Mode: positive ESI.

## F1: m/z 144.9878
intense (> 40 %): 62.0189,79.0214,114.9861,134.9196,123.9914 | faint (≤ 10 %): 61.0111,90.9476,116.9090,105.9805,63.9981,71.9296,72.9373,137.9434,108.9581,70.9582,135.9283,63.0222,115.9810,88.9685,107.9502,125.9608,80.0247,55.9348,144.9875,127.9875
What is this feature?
No annotation. Observed at 33 s.

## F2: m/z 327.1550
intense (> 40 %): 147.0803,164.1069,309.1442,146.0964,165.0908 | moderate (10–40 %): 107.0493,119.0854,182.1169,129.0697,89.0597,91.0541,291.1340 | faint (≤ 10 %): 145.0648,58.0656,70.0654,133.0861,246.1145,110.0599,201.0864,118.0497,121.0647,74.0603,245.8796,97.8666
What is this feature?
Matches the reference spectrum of 4-amino-2-hydroxy-5-[[1-hydroxy-1-(5-oxo-6-bicyclo[4.1.0]hept-3-enyl)propan-2-yl]amino]-5-oxopentanoic acid. Formula C15H22N2O6, ion [M+H]+, structure CC(N=C(O)C(N)CC(O)C(=O)O)C(O)C12CC1CC=CC2=O. The spectrum does not separate it from CC(NC(=O)C(N)CC(O)C(=O)O)C(O)C12CC1C=CCC2=O. Class: Organic acids and derivatives / Carboxylic acids and derivatives. Observed at 34 s.
Peak formulas, by exact mass: m/z 58.0656 C3H8N+ | m/z 70.0654 C4H8N+ | m/z 74.0603 C3H8NO+ | m/z 91.0541 C7H7+ | m/z 107.0493 C7H7O+ | m/z 110.0599 C6H8NO+ | m/z 118.0497 C4H8NO3+ | m/z 119.0854 C9H11+ | m/z 121.0647 C8H9O+ | m/z 129.0697 C10H9+ (loss of C5H14N2O6) | m/z 145.0648 C10H9O+ (loss of C5H14N2O5) | m/z 146.0964 C10H12N+ (loss of C5H11NO6) | m/z 147.0803 C10H11O+ (loss of C5H12N2O5) | m/z 164.1069 C10H14NO+ (loss of C5H9NO5) | m/z 165.0908 C10H13O2+ (loss of C5H10N2O4) | m/z 182.1169 C10H16NO2+ (loss of C5H7NO4) | m/z 201.0864 C8H13N2O4+ (loss of C7H10O2) | m/z 291.1340 C15H19N2O4+ (loss of 2 H2O) | m/z 309.1442 C15H21N2O5+ (loss of H2O)

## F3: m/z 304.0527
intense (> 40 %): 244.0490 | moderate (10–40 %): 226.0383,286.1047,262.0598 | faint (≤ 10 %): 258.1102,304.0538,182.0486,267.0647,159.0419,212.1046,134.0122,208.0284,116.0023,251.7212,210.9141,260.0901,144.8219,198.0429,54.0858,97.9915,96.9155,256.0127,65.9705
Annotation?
Unknown. Observed at 34 s.

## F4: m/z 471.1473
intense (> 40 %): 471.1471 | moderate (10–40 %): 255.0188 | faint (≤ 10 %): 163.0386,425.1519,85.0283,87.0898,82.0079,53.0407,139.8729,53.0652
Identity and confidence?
Unassigned. Observed at 35 s.

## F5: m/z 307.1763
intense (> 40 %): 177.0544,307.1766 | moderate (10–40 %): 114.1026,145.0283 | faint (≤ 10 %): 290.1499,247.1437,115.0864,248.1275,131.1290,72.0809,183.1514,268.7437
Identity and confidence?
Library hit: Feruloyl agmatine; C15H22N4O3; [M+H]+; COc1cc(C=CC(=O)NCCCCN=C(N)N)ccc1O. Observed at 41 s.
Peak formulas, by exact mass: m/z 72.0809 C4H10N+ | m/z 114.1026 C5H12N3+ (piece *CCCCN=C(N)N) | m/z 131.1290 C5H15N4+ (piece *NCCCCN=C(N)N) | m/z 145.0283 C9H5O2+ (loss of C6H18N4O) | m/z 177.0544 C10H9O3+ feruloyl acylium | m/z 307.1766 C15H23N4O3+ precursor

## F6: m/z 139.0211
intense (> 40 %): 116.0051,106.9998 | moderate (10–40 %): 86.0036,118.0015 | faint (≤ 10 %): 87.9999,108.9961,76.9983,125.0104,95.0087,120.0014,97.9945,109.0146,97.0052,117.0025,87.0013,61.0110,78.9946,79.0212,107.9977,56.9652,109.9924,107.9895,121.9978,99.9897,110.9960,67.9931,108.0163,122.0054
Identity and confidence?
Not annotated. Observed at 45 s.

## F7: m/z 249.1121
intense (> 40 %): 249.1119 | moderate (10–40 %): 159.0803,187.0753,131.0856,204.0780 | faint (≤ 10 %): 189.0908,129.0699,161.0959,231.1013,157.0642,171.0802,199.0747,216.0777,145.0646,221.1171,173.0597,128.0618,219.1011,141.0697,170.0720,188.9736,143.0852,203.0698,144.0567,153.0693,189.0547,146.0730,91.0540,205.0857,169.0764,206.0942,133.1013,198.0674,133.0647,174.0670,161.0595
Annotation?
The ion is C14H17O4+. Observed at 48 s.
Peak formulas, by exact mass: m/z 91.0540 C7H7+ (loss of C7H10O4) | m/z 128.0618 C10H8+• | m/z 129.0699 C10H9+ (loss of C4H8O4) | m/z 131.0856 C10H11+ (loss of C4H6O4) | m/z 133.0647 C9H9O+ (loss of C5H8O3) | m/z 133.1013 C10H13+ (loss of C4H4O4) | m/z 141.0697 C11H9+ (loss of C3H8O4) | m/z 143.0852 C11H11+ (loss of C3H6O4) | m/z 145.0646 C10H9O+ (loss of C4H8O3) | m/z 153.0693 C12H9+ (loss of C2H8O4) | m/z 157.0642 C11H9O+ (loss of C3H8O3) | m/z 159.0803 C11H11O+ (loss of C3H6O3) | m/z 161.0595 C10H9O2+ (loss of C4H8O2) | m/z 161.0959 C11H13O+ (loss of C3H4O3) | m/z 170.0720 C12H10O+• | m/z 171.0802 C12H11O+ (loss of C2H6O3) | m/z 173.0597 C11H9O2+ (loss of C3H8O2) | m/z 187.0753 C12H11O2+ (loss of C2H6O2) | m/z 189.0547 C11H9O3+ (loss of C3H8O) | m/z 189.0908 C12H13O2+ (loss of C2H4O2) | m/z 199.0747 C13H11O2+ (loss of CH6O2) | m/z 203.0698 C12H11O3+ (loss of C2H6O) | m/z 204.0780 C12H12O3+• | m/z 205.0857 C12H13O3+ (loss of C2H4O) | m/z 216.0777 C13H12O3+• | m/z 219.1011 C13H15O3+ (loss of CH2O) | m/z 221.1171 C13H17O3+ (loss of CO) | m/z 231.1013 C14H15O3+ (loss of H2O) | m/z 249.1119 C14H17O4+ precursor

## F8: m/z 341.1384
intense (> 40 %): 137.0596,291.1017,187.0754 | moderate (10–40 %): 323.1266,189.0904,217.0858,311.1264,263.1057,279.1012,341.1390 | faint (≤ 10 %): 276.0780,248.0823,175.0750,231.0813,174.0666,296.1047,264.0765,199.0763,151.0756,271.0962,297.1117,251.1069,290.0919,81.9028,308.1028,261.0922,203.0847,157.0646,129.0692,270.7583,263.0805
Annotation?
The ion is C20H21O5+. Observed at 49 s.
Peak formulas, by exact mass: m/z 137.0596 C8H9O2+ | m/z 151.0756 C9H11O2+ (loss of C11H10O3) | m/z 175.0750 C11H11O2+ (loss of C9H10O3) | m/z 187.0754 C12H11O2+ (loss of C8H10O3) | m/z 189.0904 C12H13O2+ (loss of C8H8O3) | m/z 217.0858 C13H13O3+ (loss of C7H8O2) | m/z 251.1069 C17H15O2+ (loss of C3H6O3) | m/z 263.1057 C18H15O2+ (loss of C2H6O3) | m/z 271.0962 C16H15O4+ (loss of C4H6O) | m/z 279.1012 C18H15O3+ (loss of C2H6O2) | m/z 291.1017 C19H15O3+ (loss of CH6O2) | m/z 297.1117 C18H17O4+ (loss of C2H4O) | m/z 323.1266 C20H19O4+ (loss of H2O) | m/z 341.1390 C20H21O5+ precursor

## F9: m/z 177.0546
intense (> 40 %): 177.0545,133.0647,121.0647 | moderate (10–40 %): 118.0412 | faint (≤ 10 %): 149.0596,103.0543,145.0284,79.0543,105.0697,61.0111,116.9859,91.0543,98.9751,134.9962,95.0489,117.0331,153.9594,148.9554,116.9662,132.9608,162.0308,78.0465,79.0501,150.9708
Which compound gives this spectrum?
Level 2: herniarin | C10H8O3 | [M+H]+ | O(C)c1ccc2ccc(=O)oc2c1. Observed at 54 s.
Peak formulas, by exact mass: m/z 79.0543 C6H7+ (loss of C4H2O3) | m/z 91.0543 C7H7+ (loss of C3H2O3) | m/z 95.0489 C6H7O+ (loss of C4H2O2) | m/z 103.0543 C8H7+ (loss of C2H2O3) | m/z 105.0697 C8H9+ (loss of C2O3) | m/z 118.0412 C8H6O+• | m/z 121.0647 C8H9O+ (loss of C2O2) | m/z 133.0647 C9H9O+ (loss of CO2) | m/z 149.0596 C9H9O2+ (loss of CO) | m/z 177.0545 C10H9O3+ precursor

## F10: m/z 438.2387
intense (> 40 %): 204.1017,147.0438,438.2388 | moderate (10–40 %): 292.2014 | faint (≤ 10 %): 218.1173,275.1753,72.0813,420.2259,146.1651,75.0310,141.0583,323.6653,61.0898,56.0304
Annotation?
Level 3: C25H31N3O4 | [M+H]+ | Dicoumaroyl Spermidine or isomer | O=C(C=Cc1ccc(O)cc1)NCCCCNCCCNC(=O)C=Cc1ccc(O)cc1. Compound class: Benzenoids > Benzene and substituted derivatives. Observed at 57 s.
Peak formulas, by exact mass: m/z 72.0813 C4H10N+ | m/z 146.1651 C7H20N3+ | m/z 147.0438 C9H7O2+ | m/z 204.1017 C12H14NO2+ | m/z 275.1753 C16H23N2O2+ (loss of C9H9NO2) | m/z 292.2014 C16H26N3O2+ (loss of C9H6O2) | m/z 438.2388 C25H32N3O4+ precursor

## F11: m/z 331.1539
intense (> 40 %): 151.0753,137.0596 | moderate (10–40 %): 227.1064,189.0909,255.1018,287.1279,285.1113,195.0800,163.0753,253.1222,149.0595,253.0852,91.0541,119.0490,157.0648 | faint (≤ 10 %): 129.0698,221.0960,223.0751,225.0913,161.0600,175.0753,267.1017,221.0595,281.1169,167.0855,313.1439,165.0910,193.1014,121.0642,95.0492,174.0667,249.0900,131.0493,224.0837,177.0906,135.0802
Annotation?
The ion is C19H23O5+. Observed at 59 s.
Peak formulas, by exact mass: m/z 91.0541 C7H7+ | m/z 95.0492 C6H7O+ | m/z 119.0490 C8H7O+ | m/z 121.0642 C8H9O+ | m/z 129.0698 C10H9+ | m/z 131.0493 C9H7O+ | m/z 137.0596 C8H9O2+ (loss of C11H14O3) | m/z 149.0595 C9H9O2+ (loss of C10H14O3) | m/z 151.0753 C9H11O2+ (loss of C10H12O3) | m/z 157.0648 C11H9O+ (loss of C8H14O4) | m/z 161.0600 C10H9O2+ (loss of C9H14O3) | m/z 163.0753 C10H11O2+ (loss of C9H12O3) | m/z 165.0910 C10H13O2+ (loss of C9H10O3) | m/z 167.0855 C13H11+ (loss of C6H12O5) | m/z 175.0753 C11H11O2+ (loss of C8H12O3) | m/z 189.0909 C12H13O2+ (loss of C7H10O3) | m/z 193.1014 C15H13+ (loss of C4H10O5) | m/z 195.0800 C14H11O+ (loss of C5H12O4) | m/z 221.0960 C16H13O+ (loss of C3H10O4) | m/z 225.0913 C15H13O2+ (loss of C4H10O3) | m/z 227.1064 C15H15O2+ (loss of C4H8O3) | m/z 249.0900 C17H13O2+ (loss of C2H10O3) | m/z 253.0852 C16H13O3+ (loss of C3H10O2) | m/z 253.1222 C17H17O2+ (loss of C2H6O3) | m/z 255.1018 C16H15O3+ (loss of C3H8O2) | m/z 267.1017 C17H15O3+ (loss of C2H8O2) | m/z 281.1169 C18H17O3+ (loss of CH6O2) | m/z 285.1113 C17H17O4+ (loss of C2H6O) | m/z 287.1279 C17H19O4+ (loss of C2H4O) | m/z 313.1439 C19H21O4+ (loss of H2O)

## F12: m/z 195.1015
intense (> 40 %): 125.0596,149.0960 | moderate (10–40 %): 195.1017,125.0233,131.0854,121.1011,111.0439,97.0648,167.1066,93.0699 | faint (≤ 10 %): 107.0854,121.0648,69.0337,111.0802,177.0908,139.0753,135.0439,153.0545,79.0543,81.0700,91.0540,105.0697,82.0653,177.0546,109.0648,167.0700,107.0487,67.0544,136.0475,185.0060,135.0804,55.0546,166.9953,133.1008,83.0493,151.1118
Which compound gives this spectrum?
Ion C11H15O3+, likely [M+H]+ of C11H14O3; structure open. Observed at 68 s.
Peak formulas, by exact mass: m/z 69.0337 C4H5O+ (loss of C7H10O2) | m/z 79.0543 C6H7+ (loss of C5H8O3) | m/z 81.0700 C6H9+ (loss of C5H6O3) | m/z 91.0540 C7H7+ (loss of C4H8O3) | m/z 93.0699 C7H9+ (loss of C4H6O3) | m/z 97.0648 C6H9O+ (loss of C5H6O2) | m/z 105.0697 C8H9+ (loss of C3H6O3) | m/z 107.0854 C8H11+ (loss of C3H4O3) | m/z 111.0439 C6H7O2+ (loss of C5H8O) | m/z 111.0802 C7H11O+ (loss of C4H4O2) | m/z 121.0648 C8H9O+ (loss of C3H6O2) | m/z 121.1011 C9H13+ (loss of C2H2O3) | m/z 125.0233 C6H5O3+ (loss of C5H10) | m/z 125.0596 C7H9O2+ (loss of C4H6O) | m/z 131.0854 C10H11+ (loss of CH2O2 + H2O) | m/z 135.0439 C8H7O2+ (loss of C3H8O) | m/z 139.0753 C8H11O2+ (loss of C3H4O) | m/z 149.0960 C10H13O+ (loss of CH2O2) | m/z 153.0545 C8H9O3+ (loss of C3H6) | m/z 167.1066 C10H15O2+ (loss of CO) | m/z 177.0908 C11H13O2+ (loss of H2O) | m/z 195.1017 C11H15O3+ precursor

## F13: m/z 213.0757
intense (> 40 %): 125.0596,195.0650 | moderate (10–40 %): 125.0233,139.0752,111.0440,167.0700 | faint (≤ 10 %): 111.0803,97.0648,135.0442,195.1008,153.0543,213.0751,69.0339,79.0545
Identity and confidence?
Ion C10H13O5+, likely [M+H]+ of C10H12O5; structure open. Class: Pyrans. Observed at 69 s.
Ranked candidates for C10H12O5 [M+H]+: 3-(4-methoxy-6-oxopyran-2-yl)butanoic acid, COc1cc(C(C)CC(=O)O)oc(=O)c1: 17% | 3-(4-hydroxy-6-oxopyran-2-yl)pentanoic acid, CCC(CC(=O)O)c1cc(O)cc(=O)o1: 5% | 3-(5-methoxycarbonylfuran-2-yl)butanoic acid, COC(=O)c1ccc(C(C)CC(=O)O)o1: 5% | not listed: 73%
Peak formulas, by exact mass: m/z 97.0648 C6H9O+ (loss of C4H4O4) | m/z 111.0440 C6H7O2+ (loss of C4H6O3) | m/z 111.0803 C7H11O+ (loss of C3H2O4) | m/z 125.0233 C6H5O3+ (loss of C4H8O2) | m/z 125.0596 C7H9O2+ (loss of C3H4O3) | m/z 135.0442 C8H7O2+ (loss of C2H6O3) | m/z 139.0752 C8H11O2+ (loss of C2H2O3) | m/z 153.0543 C8H9O3+ (loss of C2H4O2) | m/z 167.0700 C9H11O3+ (loss of CH2O2) | m/z 195.0650 C10H11O4+ (loss of H2O) | m/z 213.0751 C10H13O5+ precursor

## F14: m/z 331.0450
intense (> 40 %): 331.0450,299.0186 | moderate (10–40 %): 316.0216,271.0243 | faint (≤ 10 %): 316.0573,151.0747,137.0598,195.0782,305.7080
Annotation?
The ion is C16H11O8+. Observed at 72 s.
Peak formulas, by exact mass: m/z 316.0216 C15H8O8+• | m/z 331.0450 C16H11O8+ precursor

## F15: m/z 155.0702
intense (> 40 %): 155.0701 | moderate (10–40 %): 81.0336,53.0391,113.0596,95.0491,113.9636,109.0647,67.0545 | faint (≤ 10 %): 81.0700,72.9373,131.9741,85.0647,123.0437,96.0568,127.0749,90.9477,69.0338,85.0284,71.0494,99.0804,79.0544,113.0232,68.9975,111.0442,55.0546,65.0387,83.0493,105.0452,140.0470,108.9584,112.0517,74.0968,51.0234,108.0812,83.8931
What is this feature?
The ion is C8H11O3+. Observed at 80 s.
Peak formulas, by exact mass: m/z 53.0391 C4H5+ (loss of C4H6O3) | m/z 67.0545 C5H7+ (loss of C3H4O3) | m/z 69.0338 C4H5O+ (loss of C4H6O2) | m/z 71.0494 C4H7O+ (loss of C4H4O2) | m/z 79.0544 C6H7+ (loss of C2H4O3) | m/z 81.0336 C5H5O+ (loss of C3H6O2) | m/z 81.0700 C6H9+ (loss of C2H2O3) | m/z 85.0284 C4H5O2+ (loss of C4H6O) | m/z 85.0647 C5H9O+ (loss of C3H2O2) | m/z 95.0491 C6H7O+ (loss of C2H4O2) | m/z 99.0804 C6H11O+ (loss of C2O2) | m/z 109.0647 C7H9O+ (loss of CH2O2) | m/z 113.0596 C6H9O2+ (loss of C2H2O) | m/z 123.0437 C7H7O2+ (loss of CH4O) | m/z 127.0749 C7H11O2+ (loss of CO) | m/z 155.0701 C8H11O3+ precursor

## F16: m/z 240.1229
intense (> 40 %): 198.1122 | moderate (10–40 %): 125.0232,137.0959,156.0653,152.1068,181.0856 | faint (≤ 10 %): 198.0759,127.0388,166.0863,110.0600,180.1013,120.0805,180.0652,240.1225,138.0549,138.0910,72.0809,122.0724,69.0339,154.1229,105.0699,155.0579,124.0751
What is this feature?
Level 2: N-[1-(4-methoxy-6-oxopyran-2-yl)-2-methylpropyl]acetamide | C12H17NO4 | [M+H]+ | COc1cc(C(NC(C)=O)C(C)C)oc(=O)c1. Observed at 88 s.
Peak formulas, by exact mass: m/z 69.0339 C4H5O+ (loss of C8H13NO3) | m/z 72.0809 C4H10N+ (loss of C8H8O4) | m/z 105.0699 C8H9+ (loss of C4H9NO4) | m/z 110.0600 C6H8NO+ (loss of C6H10O3) | m/z 120.0805 C8H10N+ (loss of C4H8O4) | m/z 124.0751 C7H10NO+ (loss of C5H8O3) | m/z 125.0232 C6H5O3+ (piece *c1cc(OC)cc(=O)o1) | m/z 127.0388 C6H7O3+ (piece *c1cc(OC)cc(=O)o1) | m/z 137.0959 C9H13O+ (loss of C3H5NO3) | m/z 138.0549 C7H8NO2+ (loss of C5H10O2) | m/z 138.0910 C8H12NO+ (loss of C4H6O3) | m/z 152.1068 C9H14NO+ (loss of C3H4O3) | m/z 154.1229 C9H16NO+ (loss of C3H2O3) | m/z 156.0653 C7H10NO3+ (loss of C5H8O) | m/z 166.0863 C9H12NO2+ (loss of C3H6O2) | m/z 180.0652 C9H10NO3+ (loss of C3H8O) | m/z 180.1013 C10H14NO2+ (loss of C2H4O2) | m/z 181.0856 C10H13O3+ (piece *C(c1cc(OC)cc(=O)o1)C(C)C) | m/z 198.0759 C9H12NO4+ (loss of C3H6) | m/z 198.1122 C10H16NO3+ (loss of C2H2O) | m/z 240.1225 C12H18NO4+ precursor

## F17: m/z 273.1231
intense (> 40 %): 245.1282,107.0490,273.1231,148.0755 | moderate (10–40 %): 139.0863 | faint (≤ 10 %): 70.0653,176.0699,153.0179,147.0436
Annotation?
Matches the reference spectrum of 3-[(4-hydroxyphenyl)methylidene]-2-methyl-6,7,8,8a-tetrahydropyrrolo[1,2-a]pyrazine-1,4-dione. Formula C15H16N2O3, ion [M+H]+, structure CN1C(=O)C2CCCN2C(=O)C1=Cc1ccc(O)cc1. Compound class: Organic acids and derivatives / Carboxylic acids and derivatives. Observed at 88 s.
Peak formulas, by exact mass: m/z 70.0653 C4H8N+ pyrrolinium (proline/pyrrolidine immonium) | m/z 107.0490 C7H7O+ (loss of C8H10N2O2) | m/z 139.0863 C7H11N2O+ (loss of C8H6O2) | m/z 148.0755 C9H10NO+ (loss of C6H7NO2) | m/z 176.0699 C10H10NO2+ (loss of C5H7NO) | m/z 245.1282 C14H17N2O2+ (loss of CO) | m/z 273.1231 C15H17N2O3+ precursor

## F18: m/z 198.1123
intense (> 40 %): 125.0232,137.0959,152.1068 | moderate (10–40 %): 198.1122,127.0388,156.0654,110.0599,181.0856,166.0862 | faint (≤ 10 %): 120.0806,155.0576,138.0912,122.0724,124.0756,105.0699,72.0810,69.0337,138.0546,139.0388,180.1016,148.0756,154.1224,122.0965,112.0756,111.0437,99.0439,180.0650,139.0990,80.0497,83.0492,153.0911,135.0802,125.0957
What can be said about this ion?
The ion is C10H16NO3+. May be an in-source fragment. Observed at 89 s.
Peak formulas, by exact mass: m/z 72.0810 C4H10N+ (loss of C6H6O3) | m/z 105.0699 C8H9+ (loss of C2H7NO3) | m/z 110.0599 C6H8NO+ (loss of C4H8O2) | m/z 120.0806 C8H10N+ (loss of C2H6O3) | m/z 124.0756 C7H10NO+ (loss of C3H6O2) | m/z 125.0232 C6H5O3+ (loss of C4H11N) | m/z 127.0388 C6H7O3+ (loss of C4H9N) | m/z 137.0959 C9H13O+ (loss of CH3NO2) | m/z 138.0912 C8H12NO+ (loss of C2H4O2) | m/z 152.1068 C9H14NO+ (loss of CH2O2) | m/z 156.0654 C7H10NO3+ (loss of C3H6) | m/z 166.0862 C9H12NO2+ (loss of CH4O) | m/z 181.0856 C10H13O3+ (loss of NH3) | m/z 198.1122 C10H16NO3+ precursor

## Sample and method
Instrument: Q Exactive
Method: ddMS2 without in-source fragmentation
Run type: standard
Material: NIH natural products library pooled plates 8, 10, 18, 20, 28
Title: IIN - Benchmarking dataset - NIH Natural Products - Dilutions and in-source fragmentation experiments
